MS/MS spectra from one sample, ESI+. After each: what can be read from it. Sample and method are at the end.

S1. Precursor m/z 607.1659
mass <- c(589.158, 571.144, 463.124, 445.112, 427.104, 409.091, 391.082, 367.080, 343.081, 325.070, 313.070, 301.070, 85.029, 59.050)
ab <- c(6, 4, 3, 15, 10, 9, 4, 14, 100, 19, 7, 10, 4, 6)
ion <- c(NA, "C28H27O13+ loss of 2 H2O", NA, "C22H21O10+", "C22H19O9+", "C22H17O8+", NA, "C20H15O7+", "C18H15O7+", "C18H13O6+", "C17H13O6+", "C16H13O6+", NA, "C3H7O+")
Call: Likely formula C28H30O15 ([M+H]+, ion C28H31O15+). Likely class: Flavonoids. RT 313 s.

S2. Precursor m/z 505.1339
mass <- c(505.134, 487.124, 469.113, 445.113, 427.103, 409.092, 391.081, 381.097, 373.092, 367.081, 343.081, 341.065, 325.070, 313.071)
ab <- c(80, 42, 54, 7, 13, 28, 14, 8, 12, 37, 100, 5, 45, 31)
ion <- c("precursor", "C24H23O11+ loss of H2O", "C24H21O10+ loss of 2 H2O", "C22H21O10+ loss of C2H4O2", "C22H19O9+ loss of C2H6O3", "C22H17O8+ loss of C2H8O4", "C22H15O7+", "C21H17O7+", NA, "C20H15O7+", "C18H15O7+", "C18H13O7+", "C18H13O6+", "C17H13O6+")
Call: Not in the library, but it fragments like Swertiajaponin (COc1cc2oc(-c3ccc(O)c(O)c3)cc(=O)c2c(O)c1C1OC(CO)C(O)C(O)C1O) offset by +42.0106 = +C2H2O. Formula C24H24O12, [M+H]+. The scaffold is a hypothesis. RT 313 s.

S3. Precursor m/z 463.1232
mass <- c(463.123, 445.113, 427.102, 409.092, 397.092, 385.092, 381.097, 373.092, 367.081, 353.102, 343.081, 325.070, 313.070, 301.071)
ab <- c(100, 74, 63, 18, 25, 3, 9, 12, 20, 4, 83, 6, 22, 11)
ion <- c("precursor", "C22H21O10+ loss of H2O", "C22H19O9+ loss of 2 H2O", "C22H17O8+ loss of 3 H2O", "C21H17O8+ loss of CH6O3", NA, "C21H17O7+ loss of CH6O4", "C19H17O8+ loss of C3H6O3", "C20H15O7+ loss of C2H8O4", "C20H17O6+", "C18H15O7+", "C18H13O6+", "C17H13O6+", "C16H13O6+")
Call: Ion formula C22H23O11+; adduct and structure open. Likely class: Flavonoids. RT 313 s.

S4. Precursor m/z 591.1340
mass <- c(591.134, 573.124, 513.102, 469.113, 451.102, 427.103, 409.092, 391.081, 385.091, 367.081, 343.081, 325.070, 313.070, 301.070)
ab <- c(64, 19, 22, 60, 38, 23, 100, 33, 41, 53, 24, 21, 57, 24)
ion <- c("precursor", "C27H25O14+ loss of H2O", "C25H21O12+ loss of C2H6O3", "C24H21O10+", "C24H19O9+", "C22H19O9+", "C22H17O8+", "C22H15O7+", "C20H17O8+", "C20H15O7+", "C18H15O7+", "C18H13O6+", "C17H13O6+", "C16H13O6+")
Call: Likely formula C27H26O15 ([M+H]+, ion C27H27O15+). Likely class: Flavonoids. RT 313 s.

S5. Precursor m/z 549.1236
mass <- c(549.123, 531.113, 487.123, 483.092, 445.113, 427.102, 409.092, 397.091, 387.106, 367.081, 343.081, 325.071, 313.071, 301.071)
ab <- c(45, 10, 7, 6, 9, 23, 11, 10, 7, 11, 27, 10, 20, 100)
ion <- c("precursor", "C25H23O13+ loss of H2O", "C24H23O11+ loss of CH2O3", "C24H19O11+ loss of CH6O3", "C22H21O10+", "C22H19O9+", "C22H17O8+", "C21H17O8+", "C20H19O8+", "C20H15O7+", "C18H15O7+", "C18H13O6+", "C17H13O6+", "C16H13O6+")
Call: Likely formula C25H24O14 ([M+H]+, ion C25H25O14+). Likely class: Flavonoids. RT 314 s.

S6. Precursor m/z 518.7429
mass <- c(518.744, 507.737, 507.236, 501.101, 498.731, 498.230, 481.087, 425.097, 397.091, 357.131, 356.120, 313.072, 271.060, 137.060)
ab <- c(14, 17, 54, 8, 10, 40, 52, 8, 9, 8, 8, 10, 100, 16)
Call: No confident match or formula. RT 314 s.

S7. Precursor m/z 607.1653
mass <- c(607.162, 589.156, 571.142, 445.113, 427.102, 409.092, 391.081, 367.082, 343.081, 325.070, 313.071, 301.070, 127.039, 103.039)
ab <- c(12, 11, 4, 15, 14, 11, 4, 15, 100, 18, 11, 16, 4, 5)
ion <- c("precursor", "C28H29O14+ loss of H2O", NA, "C22H21O10+", "C22H19O9+", "C22H17O8+", NA, "C20H15O7+", "C18H15O7+", "C18H13O6+", "C17H13O6+", "C16H13O6+", "C6H7O3+", "C4H7O3+")
Call: Likely formula C28H30O15 ([M+H]+, ion C28H31O15+). Likely class: Flavonoids. RT 314 s.

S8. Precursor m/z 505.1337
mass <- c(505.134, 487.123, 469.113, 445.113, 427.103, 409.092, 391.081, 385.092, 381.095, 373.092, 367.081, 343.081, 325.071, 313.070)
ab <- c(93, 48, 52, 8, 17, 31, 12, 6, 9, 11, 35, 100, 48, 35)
ion <- c("precursor", "C24H23O11+ loss of H2O", "C24H21O10+ loss of 2 H2O", "C22H21O10+ loss of C2H4O2", "C22H19O9+ loss of C2H6O3", "C22H17O8+ loss of C2H8O4", "C22H15O7+", "C20H17O8+", "C21H17O7+", NA, "C20H15O7+", "C18H15O7+", "C18H13O6+", "C17H13O6+")
Call: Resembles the [M+H]+ spectrum of Swertiajaponin (COc1cc2oc(-c3ccc(O)c(O)c3)cc(=O)c2c(O)c1C1OC(CO)C(O)C(O)C1O, m/z 463.1235); the precursor differs by +C2H2O. Ion C24H25O12+, neutral C24H24O12. The link is tentative. RT 314 s.

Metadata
Organism or sample type: Cytisus scoparius
Instrument: Orbitrap Fusion
Setting: botanical garden, adult live plants
Title: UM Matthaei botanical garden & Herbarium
